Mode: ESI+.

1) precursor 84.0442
55.054 9
56.049 100 C3H6N+
84.044 63 C4H6NO+ (precursor)
Annotation?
The ion is C4H6NO+. Possibly formed in the source. It comes off at 18.0 min. Collision energy 50.

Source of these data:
Species: Escherichia coli
Mass spectrometer: Thermo Orbitrap Exploris 240
This injection: dose: 4x MIC; strain: clinical isolate; material: culture supernatant; time: 4 h
Project: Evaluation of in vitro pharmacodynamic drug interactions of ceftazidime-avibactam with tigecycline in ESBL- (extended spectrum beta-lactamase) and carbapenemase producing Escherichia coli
